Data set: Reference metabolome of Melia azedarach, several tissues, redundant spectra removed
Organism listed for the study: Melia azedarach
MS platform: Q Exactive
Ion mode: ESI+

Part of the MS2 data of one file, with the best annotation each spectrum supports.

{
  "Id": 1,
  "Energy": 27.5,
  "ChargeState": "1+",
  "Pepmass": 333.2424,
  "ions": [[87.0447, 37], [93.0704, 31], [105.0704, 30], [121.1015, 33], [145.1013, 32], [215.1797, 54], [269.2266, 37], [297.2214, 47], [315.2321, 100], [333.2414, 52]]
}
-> Composition C21H33O3+; not identified further.
Peaks:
- 333.2414 = C21H33O3+ (precursor)
- 315.2321 = C21H31O2+ loss of H2O
- 297.2214 = C21H29O+ loss of 2 H2O
- 269.2266 = C20H29+ loss of CH2O2 + H2O
- 215.1797 = C16H23+
- 145.1013 = C11H13+
- 121.1015 = C9H13+
- 105.0704 = C8H9+
- 93.0704 = C7H9+
- 87.0447 = C4H7O2+

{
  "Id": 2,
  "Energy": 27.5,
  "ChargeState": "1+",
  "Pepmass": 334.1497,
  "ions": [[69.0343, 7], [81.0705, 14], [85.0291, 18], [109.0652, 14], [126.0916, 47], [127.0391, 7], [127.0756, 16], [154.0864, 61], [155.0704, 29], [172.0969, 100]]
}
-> Composition C14H24NO8+; not identified further.
Peaks:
- 172.0969 = C8H14NO3+
- 155.0704 = C8H11O3+
- 154.0864 = C8H12NO2+
- 127.0756 = C7H11O2+
- 127.0391 = C6H7O3+
- 126.0916 = C7H12NO+
- 109.0652 = C7H9O+
- 85.0291 = C4H5O2+
- 81.0705 = C6H9+
- 69.0343 = C4H5O+

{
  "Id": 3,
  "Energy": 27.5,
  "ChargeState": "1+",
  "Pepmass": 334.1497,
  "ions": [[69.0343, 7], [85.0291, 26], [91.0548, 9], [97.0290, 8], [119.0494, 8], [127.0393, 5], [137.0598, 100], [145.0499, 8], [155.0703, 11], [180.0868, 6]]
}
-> Ion C14H24NO8+, likely [M+NH4]+ of C14H20O8; structure open. Class: Organooxygen compounds.
Peaks:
- 180.0868 = C6H14NO5+
- 155.0703 = C8H11O3+
- 145.0499 = C6H9O4+
- 137.0598 = C8H9O2+
- 127.0393 = C6H7O3+
- 119.0494 = C8H7O+
- 97.0290 = C5H5O2+
- 91.0548 = C7H7+
- 85.0291 = C4H5O2+
- 69.0343 = C4H5O+
Ranked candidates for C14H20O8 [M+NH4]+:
- 2-Hydroxy-4-(2-hydroxyethyl)phenyl-beta-D-glucopyranoside, OCCc1ccc(OC2OC(CO)C(O)C(O)C2O)c(O)c1 (20%)
- Cimidahurinine, OCCc1ccc(O)c(OC2OC(CO)C(O)C(O)C2O)c1 (9%)
- other (71%)

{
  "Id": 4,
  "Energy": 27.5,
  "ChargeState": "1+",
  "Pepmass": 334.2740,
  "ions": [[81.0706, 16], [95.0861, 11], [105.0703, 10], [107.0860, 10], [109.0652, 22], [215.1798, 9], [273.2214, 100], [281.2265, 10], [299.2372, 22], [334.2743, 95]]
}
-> Composition C21H36NO2+; not identified further.
Peaks:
- 334.2743 = C21H36NO2+ (precursor)
- 299.2372 = C21H31O+ loss of H2O + NH3
- 281.2265 = C21H29+ loss of 2 H2O + NH3
- 273.2214 = C19H29O+ loss of C2H7NO
- 215.1798 = C16H23+
- 109.0652 = C7H9O+
- 107.0860 = C8H11+
- 105.0703 = C8H9+
- 95.0861 = C7H11+
- 81.0706 = C6H9+

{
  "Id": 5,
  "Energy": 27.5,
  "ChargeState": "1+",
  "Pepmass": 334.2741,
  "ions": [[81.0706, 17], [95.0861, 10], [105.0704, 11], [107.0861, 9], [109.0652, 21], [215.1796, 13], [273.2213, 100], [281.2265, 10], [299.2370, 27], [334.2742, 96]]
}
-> Composition C21H36NO2+; not identified further.
Peaks:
- 334.2742 = C21H36NO2+ (precursor)
- 299.2370 = C21H31O+ loss of H2O + NH3
- 281.2265 = C21H29+ loss of 2 H2O + NH3
- 273.2213 = C19H29O+ loss of C2H7NO
- 215.1796 = C16H23+
- 109.0652 = C7H9O+
- 107.0861 = C8H11+
- 105.0704 = C8H9+
- 95.0861 = C7H11+
- 81.0706 = C6H9+

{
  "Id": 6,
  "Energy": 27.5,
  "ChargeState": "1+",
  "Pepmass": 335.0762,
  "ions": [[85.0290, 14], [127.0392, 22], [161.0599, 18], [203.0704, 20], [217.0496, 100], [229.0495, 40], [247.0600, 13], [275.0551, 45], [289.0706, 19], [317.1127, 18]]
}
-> Ion C16H15O8+, likely [M+H]+ of C16H14O8; structure open.
Peaks:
- 289.0706 = C15H13O6+ loss of CH2O2
- 275.0551 = C14H11O6+ loss of C2H4O2
- 247.0600 = C13H11O5+ loss of C3H4O3
- 229.0495 = C13H9O4+
- 217.0496 = C12H9O4+
- 203.0704 = C12H11O3+
- 161.0599 = C10H9O2+
- 127.0392 = C6H7O3+
- 85.0290 = C4H5O2+
Ranked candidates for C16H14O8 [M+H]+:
- COc1cccc2c1C(=O)C13OC(=O)CC1(OC)OCC3(O)C2=O (7%)
- alternaone A, COC(=O)C1(O)C(=O)C=C(C)C12OC(=O)c1c(O)cc(OC)cc12 (5%)
- Cephalosol, COC(=O)CC1(C)OC(=O)c2oc(=O)c3c(O)cc(OC)cc3c21 (3%)
- other (85%)

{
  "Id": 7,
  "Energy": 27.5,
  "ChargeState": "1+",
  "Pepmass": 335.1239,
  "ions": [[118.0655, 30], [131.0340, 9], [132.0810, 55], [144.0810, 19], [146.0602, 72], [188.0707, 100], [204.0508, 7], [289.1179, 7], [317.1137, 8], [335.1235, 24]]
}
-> Ion C16H19N2O6+, likely [M+H]+ of C16H18N2O6; structure open. Class: Carboxylic acids and derivatives.
Peaks:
- 335.1235 = C16H19N2O6+ (precursor)
- 317.1137 = C16H17N2O5+ loss of H2O
- 204.0508 = C7H10NO6+
- 188.0707 = C11H10NO2+
- 146.0602 = C9H8NO+
- 144.0810 = C10H10N+
- 132.0810 = C9H10N+
- 131.0340 = C5H7O4+
- 118.0655 = C8H8N+
Ranked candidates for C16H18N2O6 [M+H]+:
- O=C(O)CCC(NC(Cc1c[nH]c2ccccc12)C(=O)O)C(=O)O (15%)
- O=C(CCC(O)C(=O)O)NC(Cc1c[nH]c2ccccc12)C(=O)O (8%)
- other (77%)

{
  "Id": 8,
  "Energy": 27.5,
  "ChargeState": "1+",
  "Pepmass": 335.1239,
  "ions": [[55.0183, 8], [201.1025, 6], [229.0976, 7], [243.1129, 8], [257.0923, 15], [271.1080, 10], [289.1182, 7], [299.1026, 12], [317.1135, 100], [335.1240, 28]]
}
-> Composition C16H19N2O6+; not identified further.
Peaks:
- 335.1240 = C16H19N2O6+ (precursor)
- 317.1135 = C16H17N2O5+ loss of H2O
- 299.1026 = C16H15N2O4+ loss of 2 H2O
- 289.1182 = C15H17N2O4+ loss of CH2O2
- 271.1080 = C15H15N2O3+ loss of CH2O2 + H2O
- 257.0923 = C14H13N2O3+ loss of C2H6O3
- 243.1129 = C14H15N2O2+ loss of C2H4O4
- 229.0976 = C13H13N2O2+
- 201.1025 = C12H13N2O+
- 55.0183 = C3H3O+

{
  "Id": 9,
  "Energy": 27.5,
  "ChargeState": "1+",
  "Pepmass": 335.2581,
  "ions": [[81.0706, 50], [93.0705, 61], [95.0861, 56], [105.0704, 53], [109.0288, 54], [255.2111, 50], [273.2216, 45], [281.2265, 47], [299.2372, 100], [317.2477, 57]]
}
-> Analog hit: Dihydrotestosterone | CC12CCC3C(CCC4CC(=O)CCC43C)C1CCC2O | [M+H]+ | delta +44.0262 | +C2H4O. (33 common, 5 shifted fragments) So [M+H]+ of C21H34O3. The formula is firmer than the structure.
Peaks:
- 317.2477 = C21H33O2+ loss of H2O
- 299.2372 = C21H31O+ loss of 2 H2O
- 273.2216 = C19H29O+ loss of C2H6O2
- 255.2111 = C19H27+ loss of C2H8O3
- 105.0704 = C8H9+
- 95.0861 = C7H11+
- 93.0705 = C7H9+
- 81.0706 = C6H9+

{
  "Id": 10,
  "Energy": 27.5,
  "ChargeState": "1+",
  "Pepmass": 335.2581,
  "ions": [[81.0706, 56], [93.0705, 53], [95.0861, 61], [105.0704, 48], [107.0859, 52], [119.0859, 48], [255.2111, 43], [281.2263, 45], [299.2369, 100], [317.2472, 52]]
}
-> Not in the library, but it fragments like Dihydrotestosterone (CC12CCC3C(CCC4CC(=O)CCC43C)C1CCC2O) offset by +44.0262 = +C2H4O. (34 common, 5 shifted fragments) Formula C21H34O3, [M+H]+. The scaffold is a hypothesis.
Peaks:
- 299.2369 = C21H31O+ loss of 2 H2O
- 255.2111 = C19H27+ loss of C2H8O3
- 119.0859 = C9H11+
- 107.0859 = C8H11+
- 105.0704 = C8H9+
- 95.0861 = C7H11+
- 93.0705 = C7H9+
- 81.0706 = C6H9+

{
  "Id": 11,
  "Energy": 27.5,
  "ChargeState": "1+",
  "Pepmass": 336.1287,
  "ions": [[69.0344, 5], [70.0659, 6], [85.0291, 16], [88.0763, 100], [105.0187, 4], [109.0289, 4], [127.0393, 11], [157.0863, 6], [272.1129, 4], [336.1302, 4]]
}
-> Best ion formula, uncertain: C13H22NO9+.
Peaks:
- 336.1302 = C13H22NO9+ (precursor)
- 272.1129 = C12H18NO6+ loss of CH2O2 + H2O
- 157.0863 = C8H13O3+
- 127.0393 = C6H7O3+
- 109.0289 = C6H5O2+
- 105.0187 = C3H5O4+
- 88.0763 = C4H10NO+
- 85.0291 = C4H5O2+
- 70.0659 = C4H8N+
- 69.0344 = C4H5O+

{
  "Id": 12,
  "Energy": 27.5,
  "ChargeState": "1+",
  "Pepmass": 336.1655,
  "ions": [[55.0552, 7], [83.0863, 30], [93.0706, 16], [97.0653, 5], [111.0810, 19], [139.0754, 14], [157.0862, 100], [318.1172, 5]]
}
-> Ion C14H26NO8+, likely [M+NH4]+ of C14H22O8; structure open.
Peaks:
- 157.0862 = C8H13O3+
- 139.0754 = C8H11O2+
- 111.0810 = C7H11O+
- 97.0653 = C6H9O+
- 93.0706 = C7H9+
- 83.0863 = C6H11+
- 55.0552 = C4H7+

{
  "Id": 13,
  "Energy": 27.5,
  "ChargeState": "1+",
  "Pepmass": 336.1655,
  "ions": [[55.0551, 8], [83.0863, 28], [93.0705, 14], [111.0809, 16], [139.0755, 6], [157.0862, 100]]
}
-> Ion C14H26NO8+, likely [M+NH4]+ of C14H22O8; structure open.
Peaks:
- 157.0862 = C8H13O3+
- 139.0755 = C8H11O2+
- 111.0809 = C7H11O+
- 93.0705 = C7H9+
- 83.0863 = C6H11+
- 55.0551 = C4H7+

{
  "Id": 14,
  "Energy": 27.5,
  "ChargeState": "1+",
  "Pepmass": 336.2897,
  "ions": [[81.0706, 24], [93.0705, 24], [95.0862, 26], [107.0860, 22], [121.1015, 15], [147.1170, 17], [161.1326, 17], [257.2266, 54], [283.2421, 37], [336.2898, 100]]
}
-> Ion C21H38NO2+, likely [M+H]+ of C21H37NO2; structure open. Class: Steroids and steroid derivatives.
Peaks:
- 336.2898 = C21H38NO2+ (precursor)
- 283.2421 = C21H31+ loss of 2 H2O + NH3
- 257.2266 = C19H29+ loss of C2H9NO2
- 161.1326 = C12H17+
- 147.1170 = C11H15+
- 121.1015 = C9H13+
- 107.0860 = C8H11+
- 95.0862 = C7H11+
- 93.0705 = C7H9+
- 81.0706 = C6H9+

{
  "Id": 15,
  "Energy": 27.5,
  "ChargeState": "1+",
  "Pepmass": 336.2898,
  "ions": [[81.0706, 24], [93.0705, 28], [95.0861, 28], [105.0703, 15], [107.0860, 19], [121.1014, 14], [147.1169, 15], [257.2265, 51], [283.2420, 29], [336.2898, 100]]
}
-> Composition C21H38NO2+; not identified further. Class: Steroids and steroid derivatives.
Peaks:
- 336.2898 = C21H38NO2+ (precursor)
- 283.2420 = C21H31+ loss of 2 H2O + NH3
- 257.2265 = C19H29+ loss of C2H9NO2
- 147.1169 = C11H15+
- 121.1014 = C9H13+
- 107.0860 = C8H11+
- 105.0703 = C8H9+
- 95.0861 = C7H11+
- 93.0705 = C7H9+
- 81.0706 = C6H9+

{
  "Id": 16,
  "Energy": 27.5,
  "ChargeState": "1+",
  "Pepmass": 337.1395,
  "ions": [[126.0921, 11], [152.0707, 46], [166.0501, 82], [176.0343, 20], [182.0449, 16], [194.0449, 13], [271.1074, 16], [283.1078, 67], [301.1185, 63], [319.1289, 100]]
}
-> Ion C16H21N2O6+, likely [M+H]+ of C16H20N2O6; structure open.
Peaks:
- 319.1289 = C16H19N2O5+ loss of H2O
- 301.1185 = C16H17N2O4+ loss of 2 H2O
- 283.1078 = C16H15N2O3+ loss of 3 H2O
- 194.0449 = C9H8NO4+
- 182.0449 = C8H8NO4+
- 176.0343 = C9H6NO3+
- 166.0501 = C8H8NO3+
- 152.0707 = C8H10NO2+
- 126.0921 = C7H12NO+

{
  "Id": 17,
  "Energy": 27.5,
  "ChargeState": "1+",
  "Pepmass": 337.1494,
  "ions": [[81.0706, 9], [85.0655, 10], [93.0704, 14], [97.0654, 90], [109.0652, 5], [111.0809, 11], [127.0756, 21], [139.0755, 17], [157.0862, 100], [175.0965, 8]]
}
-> Composition C14H25O9+; not identified further.
Peaks:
- 175.0965 = C8H15O4+
- 157.0862 = C8H13O3+
- 139.0755 = C8H11O2+
- 127.0756 = C7H11O2+
- 111.0809 = C7H11O+
- 109.0652 = C7H9O+
- 97.0654 = C6H9O+
- 93.0704 = C7H9+
- 85.0655 = C5H9O+
- 81.0706 = C6H9+

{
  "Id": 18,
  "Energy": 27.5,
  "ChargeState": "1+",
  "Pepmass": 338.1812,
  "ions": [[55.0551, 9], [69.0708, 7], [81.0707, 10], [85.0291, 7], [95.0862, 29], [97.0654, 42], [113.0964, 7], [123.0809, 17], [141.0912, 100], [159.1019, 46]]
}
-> Ion C14H28NO8+, likely [M+NH4]+ of C14H24O8; structure open.
Peaks:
- 159.1019 = C8H15O3+
- 141.0912 = C8H13O2+
- 123.0809 = C8H11O+
- 113.0964 = C7H13O+
- 97.0654 = C6H9O+
- 95.0862 = C7H11+
- 85.0291 = C4H5O2+
- 81.0707 = C6H9+
- 69.0708 = C5H9+
- 55.0551 = C4H7+

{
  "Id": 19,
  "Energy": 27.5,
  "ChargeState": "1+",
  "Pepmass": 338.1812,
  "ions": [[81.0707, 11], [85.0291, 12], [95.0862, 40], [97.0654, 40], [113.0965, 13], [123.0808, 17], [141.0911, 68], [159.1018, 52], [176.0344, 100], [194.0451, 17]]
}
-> Composition C14H28NO8+; not identified further.
Peaks:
- 176.0344 = C9H6NO3+
- 159.1018 = C8H15O3+
- 141.0911 = C8H13O2+
- 123.0808 = C8H11O+
- 113.0965 = C7H13O+
- 97.0654 = C6H9O+
- 95.0862 = C7H11+
- 85.0291 = C4H5O2+
- 81.0707 = C6H9+

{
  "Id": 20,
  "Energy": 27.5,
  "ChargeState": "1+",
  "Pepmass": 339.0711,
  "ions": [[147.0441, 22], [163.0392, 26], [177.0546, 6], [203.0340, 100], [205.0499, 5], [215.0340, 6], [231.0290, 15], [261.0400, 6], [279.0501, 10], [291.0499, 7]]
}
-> Ion C15H15O9+, likely [M+H]+ of C15H14O9; structure open.
Peaks:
- 291.0499 = C14H11O7+ loss of CH4O2
- 279.0501 = C13H11O7+ loss of C2H4O2
- 261.0400 = C13H9O6+ loss of C2H6O3
- 231.0290 = C12H7O5+
- 215.0340 = C12H7O4+
- 205.0499 = C11H9O4+
- 203.0340 = C11H7O4+
- 177.0546 = C10H9O3+
- 163.0392 = C9H7O3+
- 147.0441 = C9H7O2+

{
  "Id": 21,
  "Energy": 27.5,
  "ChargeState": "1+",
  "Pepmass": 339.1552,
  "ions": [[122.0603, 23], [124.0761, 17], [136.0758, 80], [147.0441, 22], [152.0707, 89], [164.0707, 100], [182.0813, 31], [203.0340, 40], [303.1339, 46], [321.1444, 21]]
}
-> Composition C16H23N2O6+; not identified further.
Peaks:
- 321.1444 = C16H21N2O5+ loss of H2O
- 303.1339 = C16H19N2O4+ loss of 2 H2O
- 182.0813 = C9H12NO3+
- 164.0707 = C9H10NO2+
- 152.0707 = C8H10NO2+
- 147.0441 = C9H7O2+
- 136.0758 = C8H10NO+
- 124.0761 = C7H10NO+
- 122.0603 = C7H8NO+

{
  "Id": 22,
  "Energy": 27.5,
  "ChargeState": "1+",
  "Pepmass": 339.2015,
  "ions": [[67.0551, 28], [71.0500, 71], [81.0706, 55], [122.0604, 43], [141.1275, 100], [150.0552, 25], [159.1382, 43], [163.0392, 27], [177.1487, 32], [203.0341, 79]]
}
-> Ion C15H31O8+, likely [M+H]+ of C15H30O8; structure open. Class: Fatty Acyls.
Peaks:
- 177.1487 = C9H21O3+
- 163.0392 = C9H7O3+
- 159.1382 = C9H19O2+
- 141.1275 = C9H17O+
- 81.0706 = C6H9+
- 71.0500 = C4H7O+
- 67.0551 = C5H7+

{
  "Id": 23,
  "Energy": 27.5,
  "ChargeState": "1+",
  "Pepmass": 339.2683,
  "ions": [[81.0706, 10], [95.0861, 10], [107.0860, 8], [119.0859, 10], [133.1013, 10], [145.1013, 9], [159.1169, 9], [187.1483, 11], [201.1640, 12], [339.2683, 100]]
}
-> Composition C24H35O+; not identified further.
Peaks:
- 339.2683 = C24H35O+ (precursor)
- 201.1640 = C15H21+
- 187.1483 = C14H19+
- 159.1169 = C12H15+
- 145.1013 = C11H13+
- 133.1013 = C10H13+
- 119.0859 = C9H11+
- 107.0860 = C8H11+
- 95.0861 = C7H11+
- 81.0706 = C6H9+

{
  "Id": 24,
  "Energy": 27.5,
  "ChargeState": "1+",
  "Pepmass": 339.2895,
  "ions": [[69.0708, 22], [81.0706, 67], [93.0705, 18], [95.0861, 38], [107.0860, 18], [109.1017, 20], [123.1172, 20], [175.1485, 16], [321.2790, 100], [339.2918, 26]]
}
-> Composition C21H39O3+; not identified further. Class: Fatty Acyls.
Peaks:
- 339.2918 = C21H39O3+ (precursor)
- 321.2790 = C21H37O2+ loss of H2O
- 175.1485 = C13H19+
- 123.1172 = C9H15+
- 109.1017 = C8H13+
- 107.0860 = C8H11+
- 95.0861 = C7H11+
- 93.0705 = C7H9+
- 81.0706 = C6H9+
- 69.0708 = C5H9+

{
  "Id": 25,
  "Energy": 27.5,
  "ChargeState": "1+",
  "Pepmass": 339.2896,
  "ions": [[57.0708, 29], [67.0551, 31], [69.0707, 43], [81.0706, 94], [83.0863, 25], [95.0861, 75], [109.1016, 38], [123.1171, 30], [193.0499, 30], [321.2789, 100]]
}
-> Composition C21H39O3+; not identified further. Class: Fatty Acyls.
Peaks:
- 321.2789 = C21H37O2+ loss of H2O
- 123.1171 = C9H15+
- 109.1016 = C8H13+
- 95.0861 = C7H11+
- 83.0863 = C6H11+
- 81.0706 = C6H9+
- 69.0707 = C5H9+
- 67.0551 = C5H7+
- 57.0708 = C4H9+

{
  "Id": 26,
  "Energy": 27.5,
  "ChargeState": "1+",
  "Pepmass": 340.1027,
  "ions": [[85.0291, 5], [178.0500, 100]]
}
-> Composition C15H18NO8+; not identified further.
Peaks:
- 178.0500 = C9H8NO3+
- 85.0291 = C4H5O2+

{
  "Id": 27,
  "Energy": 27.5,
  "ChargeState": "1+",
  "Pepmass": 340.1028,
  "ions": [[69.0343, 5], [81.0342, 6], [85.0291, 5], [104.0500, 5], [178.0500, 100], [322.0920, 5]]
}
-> Ion C15H18NO8+, likely [M+H]+ of C15H17NO8; structure open.
Peaks:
- 322.0920 = C15H16NO7+ loss of H2O
- 178.0500 = C9H8NO3+
- 104.0500 = C7H6N+
- 85.0291 = C4H5O2+
- 81.0342 = C5H5O+
- 69.0343 = C4H5O+
Ranked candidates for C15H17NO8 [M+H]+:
- O=c1[nH]c2ccccc2c(O)c1OC1OC(CO)C(O)C(O)C1O (in silico) (6%)
- O=c1[nH]c2ccccc2c(OC2OC(CO)C(O)C(O)C2O)c1O (5%)
- other (89%)

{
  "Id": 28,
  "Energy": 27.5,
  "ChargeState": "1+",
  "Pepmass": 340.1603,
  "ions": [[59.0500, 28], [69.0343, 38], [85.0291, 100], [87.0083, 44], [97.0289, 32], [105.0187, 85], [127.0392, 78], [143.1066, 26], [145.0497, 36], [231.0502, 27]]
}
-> Ion C13H26NO9+, likely [M+NH4]+ of C13H22O9; structure open.
Peaks:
- 145.0497 = C6H9O4+
- 143.1066 = C8H15O2+
- 127.0392 = C6H7O3+
- 105.0187 = C3H5O4+
- 97.0289 = C5H5O2+
- 87.0083 = C3H3O3+
- 85.0291 = C4H5O2+
- 69.0343 = C4H5O+
- 59.0500 = C3H7O+
Ranked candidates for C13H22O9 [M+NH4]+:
- CCCCOC1OC(COC(=O)CC(=O)O)C(O)C(O)C1O (in silico) (11%)
- CC(C)COC1OC(COC(=O)CC(=O)O)C(O)C(O)C1O (in silico) (3%)
- other (86%)

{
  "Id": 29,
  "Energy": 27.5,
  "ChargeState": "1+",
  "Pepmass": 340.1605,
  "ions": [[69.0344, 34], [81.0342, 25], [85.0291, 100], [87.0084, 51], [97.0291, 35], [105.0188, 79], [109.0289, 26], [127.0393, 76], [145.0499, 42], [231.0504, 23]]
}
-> Ion C13H26NO9+, likely [M+NH4]+ of C13H22O9; structure open.
Peaks:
- 145.0499 = C6H9O4+
- 127.0393 = C6H7O3+
- 109.0289 = C6H5O2+
- 105.0188 = C3H5O4+
- 97.0291 = C5H5O2+
- 87.0084 = C3H3O3+
- 85.0291 = C4H5O2+
- 81.0342 = C5H5O+
- 69.0344 = C4H5O+
Ranked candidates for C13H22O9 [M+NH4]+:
- CCCCOC1OC(COC(=O)CC(=O)O)C(O)C(O)C1O (in silico) (11%)
- CC(C)COC1OC(COC(=O)CC(=O)O)C(O)C(O)C1O (in silico) (3%)
- other (86%)

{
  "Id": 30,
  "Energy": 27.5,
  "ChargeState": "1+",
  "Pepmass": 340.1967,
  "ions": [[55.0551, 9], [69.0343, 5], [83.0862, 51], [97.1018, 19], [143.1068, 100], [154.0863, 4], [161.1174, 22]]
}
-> Ion C14H30NO8+, likely [M+NH4]+ of C14H26O8; structure open. Class: Fatty Acyls.
Peaks:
- 161.1174 = C8H17O3+
- 154.0863 = C8H12NO2+
- 143.1068 = C8H15O2+
- 97.1018 = C7H13+
- 83.0862 = C6H11+
- 69.0343 = C4H5O+
- 55.0551 = C4H7+

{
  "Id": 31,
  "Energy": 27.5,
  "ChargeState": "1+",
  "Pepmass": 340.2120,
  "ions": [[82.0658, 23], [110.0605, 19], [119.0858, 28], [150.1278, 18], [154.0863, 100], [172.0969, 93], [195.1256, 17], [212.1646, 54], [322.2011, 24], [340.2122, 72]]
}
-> Composition C18H30NO5+; not identified further.
Peaks:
- 340.2122 = C18H30NO5+ (precursor)
- 322.2011 = C18H28NO4+ loss of H2O
- 212.1646 = C12H22NO2+
- 195.1256 = C11H17NO2+•
- 172.0969 = C8H14NO3+
- 154.0863 = C8H12NO2+
- 150.1278 = C10H16N+
- 119.0858 = C9H11+
- 110.0605 = C6H8NO+
- 82.0658 = C5H8N+

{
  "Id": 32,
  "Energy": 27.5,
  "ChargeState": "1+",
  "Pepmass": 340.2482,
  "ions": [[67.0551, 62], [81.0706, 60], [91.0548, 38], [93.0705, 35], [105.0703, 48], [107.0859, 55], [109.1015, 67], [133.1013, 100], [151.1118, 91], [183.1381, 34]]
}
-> Ion C19H34NO4+, likely [M+NH4]+ of C19H30O4; structure open.
Peaks:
- 183.1381 = C11H19O2+
- 151.1118 = C10H15O+
- 133.1013 = C10H13+
- 109.1015 = C8H13+
- 107.0859 = C8H11+
- 105.0703 = C8H9+
- 93.0705 = C7H9+
- 91.0548 = C7H7+
- 81.0706 = C6H9+
- 67.0551 = C5H7+

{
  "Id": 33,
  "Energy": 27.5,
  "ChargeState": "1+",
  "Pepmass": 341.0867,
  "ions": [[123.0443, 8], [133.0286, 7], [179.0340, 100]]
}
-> Esculin, C15H16O9, [M+H]+, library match (level 2). SMILES O=c1ccc2cc(OC3OC(CO)C(O)C(O)C3O)c(O)cc2o1 The isomer Cichoriin (O=c1ccc2cc(O)c(OC3OC(CO)C(O)C(O)C3O)cc2o1) fits about as well. Compound class: Coumarins and derivatives.
Peaks:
- 179.0340 = C9H7O4+
- 133.0286 = C8H5O2+
- 123.0443 = C7H7O2+

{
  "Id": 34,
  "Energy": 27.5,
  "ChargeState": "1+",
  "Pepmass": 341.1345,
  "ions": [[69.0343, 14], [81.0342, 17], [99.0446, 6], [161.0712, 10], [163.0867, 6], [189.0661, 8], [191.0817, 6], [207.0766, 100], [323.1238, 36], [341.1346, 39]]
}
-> Ion C15H21N2O7+, likely [M+H]+ of C15H20N2O7; structure open.
Peaks:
- 341.1346 = C15H21N2O7+ (precursor)
- 323.1238 = C15H19N2O6+ loss of H2O
- 207.0766 = C10H11N2O3+
- 191.0817 = C10H11N2O2+
- 189.0661 = C10H9N2O2+
- 163.0867 = C9H11N2O+
- 161.0712 = C9H9N2O+
- 99.0446 = C5H7O2+
- 81.0342 = C5H5O+
- 69.0343 = C4H5O+

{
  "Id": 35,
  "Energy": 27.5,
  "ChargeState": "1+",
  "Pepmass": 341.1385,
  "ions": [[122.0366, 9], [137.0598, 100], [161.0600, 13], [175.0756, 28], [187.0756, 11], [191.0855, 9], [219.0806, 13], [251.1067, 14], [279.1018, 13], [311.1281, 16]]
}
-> Composition C20H21O5+; not identified further.
Peaks:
- 311.1281 = C19H19O4+ loss of CH2O
- 279.1018 = C18H15O3+ loss of C2H6O2
- 251.1067 = C17H15O2+ loss of C3H6O3
- 219.0806 = C16H11O+
- 191.0855 = C15H11+
- 187.0756 = C12H11O2+
- 175.0756 = C11H11O2+
- 161.0600 = C10H9O2+
- 137.0598 = C8H9O2+

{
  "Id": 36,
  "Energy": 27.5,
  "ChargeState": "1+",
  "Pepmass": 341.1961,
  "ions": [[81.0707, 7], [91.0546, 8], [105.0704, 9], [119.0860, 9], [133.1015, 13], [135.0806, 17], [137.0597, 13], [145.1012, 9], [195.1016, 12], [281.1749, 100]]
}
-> Composition C18H29O6+; not identified further.
Peaks:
- 281.1749 = C16H25O4+ loss of C2H4O2
- 195.1016 = C11H15O3+
- 145.1012 = C11H13+
- 137.0597 = C8H9O2+
- 135.0806 = C9H11O+
- 133.1015 = C10H13+
- 119.0860 = C9H11+
- 105.0704 = C8H9+
- 91.0546 = C7H7+
- 81.0707 = C6H9+

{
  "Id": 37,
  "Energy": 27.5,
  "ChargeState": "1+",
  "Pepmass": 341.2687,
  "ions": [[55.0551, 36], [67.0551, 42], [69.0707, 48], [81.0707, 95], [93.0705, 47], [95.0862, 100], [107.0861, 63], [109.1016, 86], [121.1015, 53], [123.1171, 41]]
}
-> Composition C20H37O4+; not identified further.
Peaks:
- 123.1171 = C9H15+
- 121.1015 = C9H13+
- 109.1016 = C8H13+
- 107.0861 = C8H11+
- 95.0862 = C7H11+
- 93.0705 = C7H9+
- 81.0707 = C6H9+
- 69.0707 = C5H9+
- 67.0551 = C5H7+
- 55.0551 = C4H7+

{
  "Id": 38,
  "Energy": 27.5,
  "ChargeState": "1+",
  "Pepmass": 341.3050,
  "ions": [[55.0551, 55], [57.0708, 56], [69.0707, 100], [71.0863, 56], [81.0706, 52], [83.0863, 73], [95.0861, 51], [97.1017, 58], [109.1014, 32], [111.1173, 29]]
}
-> Composition C21H41O3+; not identified further.
Peaks:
- 111.1173 = C8H15+
- 109.1014 = C8H13+
- 97.1017 = C7H13+
- 95.0861 = C7H11+
- 83.0863 = C6H11+
- 81.0706 = C6H9+
- 71.0863 = C5H11+
- 69.0707 = C5H9+
- 57.0708 = C4H9+
- 55.0551 = C4H7+
